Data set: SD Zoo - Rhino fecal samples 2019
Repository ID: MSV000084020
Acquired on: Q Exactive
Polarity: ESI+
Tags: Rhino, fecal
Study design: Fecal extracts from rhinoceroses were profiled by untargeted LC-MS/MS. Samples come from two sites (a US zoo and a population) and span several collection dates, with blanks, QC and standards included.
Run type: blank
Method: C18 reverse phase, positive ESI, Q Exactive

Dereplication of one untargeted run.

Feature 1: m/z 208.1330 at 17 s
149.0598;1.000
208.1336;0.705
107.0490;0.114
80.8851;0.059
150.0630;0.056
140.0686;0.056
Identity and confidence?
Composition C12H18NO2+; not identified further. Confidence 0.99.
Peaks:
- 107.0490 = C7H7O+
- 149.0598 = C9H9O2+ (C3H9N lost)
- 208.1336 = precursor

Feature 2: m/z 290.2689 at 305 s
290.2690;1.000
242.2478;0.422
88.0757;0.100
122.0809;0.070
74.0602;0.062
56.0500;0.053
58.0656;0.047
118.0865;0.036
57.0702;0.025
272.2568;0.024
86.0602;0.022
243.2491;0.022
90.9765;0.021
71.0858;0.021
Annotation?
Ion C16H36NO3+, likely [M+H]+ of C16H35NO3; structure open. Confidence 0.90.
Peaks:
- 56.0500 = C3H6N+
- 57.0702 = C4H9+
- 58.0656 = C3H8N+
- 71.0858 = C5H11+
- 74.0602 = C3H8NO+
- 86.0602 = C4H8NO+
- 88.0757 = C4H10NO+
- 118.0865 = C5H12NO2+
- 122.0809 = C4H12NO3+
- 242.2478 = C15H32NO+ (CH4O2 lost)
- 290.2690 = precursor
Ranked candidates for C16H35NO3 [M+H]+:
- N,N-bis(2-hydroxyethyl)dodecan-1-amine oxide, CCCCCCCCCCCC[N+]([O-])(CCO)CCO (49%)
- not listed (51%)

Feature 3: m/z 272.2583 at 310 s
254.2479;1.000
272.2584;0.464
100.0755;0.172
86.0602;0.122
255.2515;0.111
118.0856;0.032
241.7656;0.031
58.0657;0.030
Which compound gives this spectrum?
Ion C16H34NO2+, likely [M+H]+ of C16H33NO2; structure open. Confidence 0.81.
Peaks:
- 86.0602 = C4H8NO+
- 100.0755 = C5H10NO+
- 254.2479 = C16H32NO+ (H2O lost)
- 272.2584 = precursor
Ranked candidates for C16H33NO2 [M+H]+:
- CCCCCCCCCCCCN1CCOC(O)C1 (in silico) (11%)
- not listed (89%)

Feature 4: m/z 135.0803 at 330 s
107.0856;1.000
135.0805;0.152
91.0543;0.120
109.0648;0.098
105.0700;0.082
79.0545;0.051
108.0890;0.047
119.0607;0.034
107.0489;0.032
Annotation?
Composition C9H11O+; not identified further. Confidence 1.00.
Peaks:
- 79.0545 = C6H7+ (C3H4O lost)
- 91.0543 = C7H7+ (C2H4O lost)
- 105.0700 = C8H9+ (CH2O lost)
- 107.0856 = C8H11+ (CO lost)
- 109.0648 = C7H9O+ (C2H2 lost)
- 135.0805 = precursor

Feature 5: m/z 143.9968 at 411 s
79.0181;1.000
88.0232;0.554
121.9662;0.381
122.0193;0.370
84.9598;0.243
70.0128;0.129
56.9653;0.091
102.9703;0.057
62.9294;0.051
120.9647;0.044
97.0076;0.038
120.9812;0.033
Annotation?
No confident match or formula.

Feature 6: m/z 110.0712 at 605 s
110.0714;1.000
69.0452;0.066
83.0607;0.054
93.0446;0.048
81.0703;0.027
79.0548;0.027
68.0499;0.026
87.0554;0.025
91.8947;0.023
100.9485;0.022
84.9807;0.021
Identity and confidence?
Composition C5H8N3+; not identified further. Confidence 1.00.
Peaks:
- 68.0499 = C4H6N+ (CH2N2 lost)
- 69.0452 = C3H5N2+ (C2H3N lost)
- 83.0607 = C4H7N2+ (HCN lost)
- 93.0446 = C5H5N2+ (NH3 lost)
- 110.0714 = precursor

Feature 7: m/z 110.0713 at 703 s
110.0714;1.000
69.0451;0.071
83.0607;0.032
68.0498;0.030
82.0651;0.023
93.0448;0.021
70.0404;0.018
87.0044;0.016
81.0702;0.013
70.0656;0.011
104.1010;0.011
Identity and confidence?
Composition C5H8N3+; not identified further. Confidence 1.00.
Peaks:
- 68.0498 = C4H6N+ (CH2N2 lost)
- 69.0451 = C3H5N2+ (C2H3N lost)
- 70.0656 = C4H8N+ (CN2 lost)
- 83.0607 = C4H7N2+ (HCN lost)
- 93.0448 = C5H5N2+ (NH3 lost)
- 110.0714 = precursor

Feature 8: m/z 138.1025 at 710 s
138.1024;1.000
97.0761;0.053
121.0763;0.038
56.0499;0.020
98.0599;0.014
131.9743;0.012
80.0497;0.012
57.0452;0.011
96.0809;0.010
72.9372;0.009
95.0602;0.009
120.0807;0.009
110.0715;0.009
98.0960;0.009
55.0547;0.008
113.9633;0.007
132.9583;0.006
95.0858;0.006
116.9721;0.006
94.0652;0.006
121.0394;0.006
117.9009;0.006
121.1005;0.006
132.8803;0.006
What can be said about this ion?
Composition C7H12N3+; not identified further. Confidence 1.00.
Peaks:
- 55.0547 = C4H7+ (C3H5N3 lost)
- 56.0499 = C3H6N+ (C4H6N2 lost)
- 57.0452 = C2H5N2+ (C5H7N lost)
- 80.0497 = C5H6N+ (C2H6N2 lost)
- 94.0652 = C6H8N+ (CH4N2 lost)
- 95.0602 = C5H7N2+ (C2H5N lost)
- 96.0809 = C6H10N+ (CH2N2 lost)
- 97.0761 = C5H9N2+ (C2H3N lost)
- 98.0960 = C6H12N+ (CN2 lost)
- 110.0715 = C5H8N3+ (C2H4 lost)
- 121.0763 = C7H9N2+ (NH3 lost)
- 138.1024 = precursor

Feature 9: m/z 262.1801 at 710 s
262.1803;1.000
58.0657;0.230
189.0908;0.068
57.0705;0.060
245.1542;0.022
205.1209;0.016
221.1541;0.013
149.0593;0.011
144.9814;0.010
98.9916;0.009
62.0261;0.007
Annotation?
Composition C16H24NO2+; not identified further. Confidence 1.00.
Peaks:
- 57.0705 = C4H9+
- 58.0657 = C3H8N+
- 149.0593 = C9H9O2+
- 189.0908 = C12H13O2+ (C4H11N lost)
- 221.1541 = C14H21O2+ (C2H3N lost)
- 245.1542 = C16H21O2+ (NH3 lost)
- 262.1803 = precursor
